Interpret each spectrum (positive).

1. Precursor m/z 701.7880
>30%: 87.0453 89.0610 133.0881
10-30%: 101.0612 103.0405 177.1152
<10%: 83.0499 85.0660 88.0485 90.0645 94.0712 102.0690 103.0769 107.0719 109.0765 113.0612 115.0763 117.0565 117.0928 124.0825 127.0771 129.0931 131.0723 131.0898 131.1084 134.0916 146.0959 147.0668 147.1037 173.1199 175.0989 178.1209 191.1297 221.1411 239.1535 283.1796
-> No annotation. RT = 8.4 min

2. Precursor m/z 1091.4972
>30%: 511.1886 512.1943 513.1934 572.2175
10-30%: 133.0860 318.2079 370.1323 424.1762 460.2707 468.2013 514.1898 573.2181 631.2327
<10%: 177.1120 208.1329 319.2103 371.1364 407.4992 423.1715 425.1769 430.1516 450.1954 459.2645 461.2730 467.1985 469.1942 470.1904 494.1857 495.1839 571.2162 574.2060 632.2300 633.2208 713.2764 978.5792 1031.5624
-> Unassigned. RT = 8.4 min

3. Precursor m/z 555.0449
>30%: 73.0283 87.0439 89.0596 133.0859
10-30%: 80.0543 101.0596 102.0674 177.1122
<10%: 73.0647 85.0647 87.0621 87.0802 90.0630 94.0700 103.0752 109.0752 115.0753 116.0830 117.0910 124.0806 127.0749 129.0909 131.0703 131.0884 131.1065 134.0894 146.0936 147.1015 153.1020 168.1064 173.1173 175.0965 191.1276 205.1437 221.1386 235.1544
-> Level 4: C22H19O15S+. RT = 8.5 min.
Fragment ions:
101.0596 C5H9O2+
89.0596 C4H9O2+
87.0439 C4H7O2+
85.0647 C5H9O+
73.0647 C4H9O+
73.0283 C3H5O2+

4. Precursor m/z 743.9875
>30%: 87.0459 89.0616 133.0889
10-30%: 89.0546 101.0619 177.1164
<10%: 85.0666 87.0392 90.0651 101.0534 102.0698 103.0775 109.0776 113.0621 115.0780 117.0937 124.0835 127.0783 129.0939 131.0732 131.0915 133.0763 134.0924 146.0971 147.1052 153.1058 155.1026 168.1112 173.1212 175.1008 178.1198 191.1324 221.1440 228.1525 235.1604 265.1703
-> No annotation. RT = 8.5 min

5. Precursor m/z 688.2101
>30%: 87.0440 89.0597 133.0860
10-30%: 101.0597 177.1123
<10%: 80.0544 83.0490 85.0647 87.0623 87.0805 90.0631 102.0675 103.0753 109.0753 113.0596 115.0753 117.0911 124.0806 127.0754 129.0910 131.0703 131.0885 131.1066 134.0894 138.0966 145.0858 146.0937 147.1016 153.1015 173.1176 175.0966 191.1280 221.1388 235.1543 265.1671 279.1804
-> Ion C29H38NO18+; neutral C29H34O18, RDBE 13; structure open. RT = 8.9 min.
Fragment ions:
221.1388 C10H21O5+
191.1280 C9H19O4+
177.1123 C8H17O4+
147.1016 C7H15O3+
131.0703 C6H11O3+
129.0910 C7H13O2+
117.0911 C6H13O2+
103.0753 C5H11O2+
101.0597 C5H9O2+
89.0597 C4H9O2+
87.0440 C4H7O2+
85.0647 C5H9O+

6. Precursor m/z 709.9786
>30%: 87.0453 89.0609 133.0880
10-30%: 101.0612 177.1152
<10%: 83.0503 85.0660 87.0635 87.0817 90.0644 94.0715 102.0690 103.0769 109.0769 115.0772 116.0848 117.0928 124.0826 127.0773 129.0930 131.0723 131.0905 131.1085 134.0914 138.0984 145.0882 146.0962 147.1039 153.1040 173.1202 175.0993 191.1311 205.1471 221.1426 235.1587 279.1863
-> Unassigned. RT = 9.3 min

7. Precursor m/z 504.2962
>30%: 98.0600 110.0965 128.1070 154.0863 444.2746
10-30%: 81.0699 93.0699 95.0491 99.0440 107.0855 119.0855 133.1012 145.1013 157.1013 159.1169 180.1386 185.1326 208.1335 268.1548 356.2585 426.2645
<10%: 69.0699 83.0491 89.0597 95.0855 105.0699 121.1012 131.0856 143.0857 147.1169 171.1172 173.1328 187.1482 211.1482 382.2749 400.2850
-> Likely formula C28H41NO7 ([M+H]+, ion C28H42NO7+). RT = 9.3 min.
Candidates, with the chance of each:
CC(=O)OC(C)C=CC(=O)NC1CC(C)C(CC=C(C)C=CC2OC3(CC3)CC3(CO3)C2O)OC1C as [M+H]+, p=0.18
Spliceostatin B, C=C1CC(C=CC(C)=CCC2OC(C)C(NC(=O)C=CC(C)OC(C)=O)CC2C)OC(CC(=O)O)C1 as [M+H]+, p=0.09
COC1(C)CC2(CO2)C(O)C(C=CC(C)=CCC2OC(C)C(NC(=O)C=CC(C)OC(C)=O)CC2C)O1 as [M+H-H2O]+, p=0.03
none of these, p=0.70
Fragment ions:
444.2746 C26H38NO5+ loss of C2H4O2
426.2645 C26H36NO4+ loss of C2H6O3
400.2850 C25H38NO3+
382.2749 C25H36NO2+
356.2585 C23H34NO2+
268.1548 C14H22NO4+
211.1482 C16H19+
208.1335 C12H18NO2+
187.1482 C14H19+
185.1326 C14H17+
180.1386 C11H18NO+
173.1328 C13H17+
171.1172 C13H15+
159.1169 C12H15+
157.1013 C12H13+
154.0863 C8H12NO2+
147.1169 C11H15+
145.1013 C11H13+
143.0857 C11H11+
131.0856 C10H11+
128.1070 C7H14NO+
121.1012 C9H13+
119.0855 C9H11+
110.0965 C7H12N+
107.0855 C8H11+
105.0699 C8H9+
99.0440 C5H7O2+
98.0600 C5H8NO+
95.0855 C7H11+
95.0491 C6H7O+
93.0699 C7H9+
83.0491 C5H7O+
81.0699 C6H9+
69.0699 C5H9+

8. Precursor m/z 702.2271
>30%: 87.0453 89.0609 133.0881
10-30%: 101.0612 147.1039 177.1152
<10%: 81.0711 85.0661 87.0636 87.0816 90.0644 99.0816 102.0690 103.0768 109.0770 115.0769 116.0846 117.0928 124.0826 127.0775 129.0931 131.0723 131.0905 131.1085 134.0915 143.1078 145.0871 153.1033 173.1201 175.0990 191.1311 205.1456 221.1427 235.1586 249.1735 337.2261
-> Not annotated. RT = 9.4 min

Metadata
Source: Burkholderia
Mass spectrometer: Orbitrap ID-X
Sample: method: Orbitrap ID-X LC-MS/MS; genotype: empty vector control; extract: XAD resin
Title: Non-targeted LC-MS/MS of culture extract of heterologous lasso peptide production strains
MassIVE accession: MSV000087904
